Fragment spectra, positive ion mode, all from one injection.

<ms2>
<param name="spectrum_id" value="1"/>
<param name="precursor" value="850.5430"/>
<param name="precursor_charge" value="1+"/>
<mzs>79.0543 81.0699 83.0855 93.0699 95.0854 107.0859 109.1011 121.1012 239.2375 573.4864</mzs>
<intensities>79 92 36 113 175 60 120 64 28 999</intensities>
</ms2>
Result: Lipid: PI 34:3 (C43H77O13P, [M+NH4]+). RT 5.0 min.
Peak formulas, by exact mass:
  79.0543 C6H7+
  81.0699 C6H9+
  93.0699 C7H9+
  95.0854 C7H11+
  107.0859 C8H11+
  109.1011 C8H13+
  121.1012 C9H13+
  573.4864 C37H65O4+

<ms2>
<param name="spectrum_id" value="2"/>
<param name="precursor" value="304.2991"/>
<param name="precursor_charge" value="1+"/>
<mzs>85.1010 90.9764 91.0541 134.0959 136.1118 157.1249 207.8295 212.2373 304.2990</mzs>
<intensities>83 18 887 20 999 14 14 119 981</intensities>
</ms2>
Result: Likely formula C21H38N ([M]+, ion C21H38N+). Class: Benzene and substituted derivatives. (p = 0.90). RT 5.0 min.
Possible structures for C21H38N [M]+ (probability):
  Benzododecinium, CCCCCCCCCCCC[N+](C)(C)Cc1ccccc1: 0.30
  benzyl-dodecan-2-yl-dimethylazanium, CCCCCCCCCCC(C)[N+](C)(C)Cc1ccccc1: 0.05
  none of these: 0.65
Peak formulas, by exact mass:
  85.1010 C6H13+
  91.0541 C7H7+
  136.1118 C9H14N+
  212.2373 C14H30N+ (loss of C7H8)
  304.2990 C21H38N+ (precursor)

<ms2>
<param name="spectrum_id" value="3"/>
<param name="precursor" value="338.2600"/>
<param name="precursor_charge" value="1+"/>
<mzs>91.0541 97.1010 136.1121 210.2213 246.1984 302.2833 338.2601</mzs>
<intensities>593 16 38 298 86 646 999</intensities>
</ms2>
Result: The ion is C21H37ClN+. Class: Benzene and substituted derivatives. (p = 1.00). RT 5.0 min.
Peak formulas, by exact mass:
  91.0541 C7H7+
  136.1121 C9H14N+
  210.2213 C14H28N+
  246.1984 C14H29ClN+ (loss of C7H8)
  302.2833 C21H36N+ (loss of HCl)
  338.2601 C21H37ClN+ (precursor)

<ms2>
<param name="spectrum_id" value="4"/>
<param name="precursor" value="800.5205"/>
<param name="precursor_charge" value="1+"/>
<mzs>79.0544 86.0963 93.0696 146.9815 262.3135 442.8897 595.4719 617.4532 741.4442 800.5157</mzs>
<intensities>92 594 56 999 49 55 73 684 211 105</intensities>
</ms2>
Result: Likely formula C44H76NO8P ([M+Na]+, ion C44H76NNaO8P+). Class: Glycerophospholipids. (p = 0.94). RT 5.1 min.
Peak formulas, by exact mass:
  79.0544 C6H7+
  86.0963 C5H12N+
  93.0696 C7H9+
  146.9815 C2H5NaO4P+
  741.4442 C41H67NaO8P+ (loss of C3H9N)
  800.5157 C44H76NNaO8P+ (precursor)

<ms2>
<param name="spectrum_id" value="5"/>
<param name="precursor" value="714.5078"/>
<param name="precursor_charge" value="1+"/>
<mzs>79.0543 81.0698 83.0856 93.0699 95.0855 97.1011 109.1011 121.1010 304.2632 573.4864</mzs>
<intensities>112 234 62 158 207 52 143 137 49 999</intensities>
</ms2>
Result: Level 3: PE 34:3 | C39H72NO8P | [M+H]+. RT 5.1 min.
Peak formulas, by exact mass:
  79.0543 C6H7+
  81.0698 C6H9+
  83.0856 C6H11+
  93.0699 C7H9+
  95.0855 C7H11+
  97.1011 C7H13+
  109.1011 C8H13+
  121.1010 C9H13+
  304.2632 C20H34NO+
  573.4864 C37H65O4+

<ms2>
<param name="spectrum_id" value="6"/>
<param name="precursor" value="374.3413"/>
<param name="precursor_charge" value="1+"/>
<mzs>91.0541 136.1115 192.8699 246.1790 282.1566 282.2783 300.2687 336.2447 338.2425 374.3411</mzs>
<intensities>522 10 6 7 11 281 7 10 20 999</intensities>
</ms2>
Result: Likely formula C25H44NO ([M]+, ion C25H44NO+). Class: Benzene and substituted derivatives. (p = 0.84). RT 5.1 min.
Possible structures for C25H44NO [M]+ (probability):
  benzyl-hexadecanoyl-dimethylazanium, CCCCCCCCCCCCCCCC(=O)[N+](C)(C)Cc1ccccc1: 0.49
  CC(=O)CCCCCCCCCCCCCC[N+](C)(C)Cc1ccccc1 (in silico): 0.04
  none of these: 0.47
Peak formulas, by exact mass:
  91.0541 C7H7+
  282.2783 C18H36NO+ (loss of C7H8)
  374.3411 C25H44NO+ (precursor)

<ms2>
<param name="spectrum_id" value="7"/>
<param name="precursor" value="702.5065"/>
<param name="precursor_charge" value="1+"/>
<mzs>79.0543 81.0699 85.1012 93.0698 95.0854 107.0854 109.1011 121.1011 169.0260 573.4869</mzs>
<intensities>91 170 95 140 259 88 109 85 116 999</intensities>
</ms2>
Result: The ion is C38H73NO8P+. Class: Glycerophospholipids. (p = 0.99). RT 5.1 min.
Peak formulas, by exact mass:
  79.0543 C6H7+
  81.0699 C6H9+
  85.1012 C6H13+
  93.0698 C7H9+
  95.0854 C7H11+
  107.0854 C8H11+
  109.1011 C8H13+
  121.1011 C9H13+
  169.0260 C4H10O5P+
  573.4869 C37H65O4+

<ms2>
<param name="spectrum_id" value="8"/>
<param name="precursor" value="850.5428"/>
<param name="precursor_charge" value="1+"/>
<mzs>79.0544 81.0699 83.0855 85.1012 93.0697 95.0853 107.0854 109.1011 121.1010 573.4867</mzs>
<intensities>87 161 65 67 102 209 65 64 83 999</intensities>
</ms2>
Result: [M+NH4]+ of PI 34:3, C43H77O13P (rule-based lipid annotation). RT 5.1 min.
Peak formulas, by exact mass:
  79.0544 C6H7+
  81.0699 C6H9+
  83.0855 C6H11+
  85.1012 C6H13+
  93.0697 C7H9+
  95.0853 C7H11+
  107.0854 C8H11+
  109.1011 C8H13+
  121.1010 C9H13+
  573.4867 C37H65O4+

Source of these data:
Organism: Cucumis melo and Bacillus subtilis
Mass spectrometer: Q Exactive
Preparation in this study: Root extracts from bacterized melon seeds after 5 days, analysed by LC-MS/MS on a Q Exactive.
Sample: genotype: eps knockout; setting: root position: mitad; material: seed root; time: 5 days
Study: Bacterized roots 3
MassIVE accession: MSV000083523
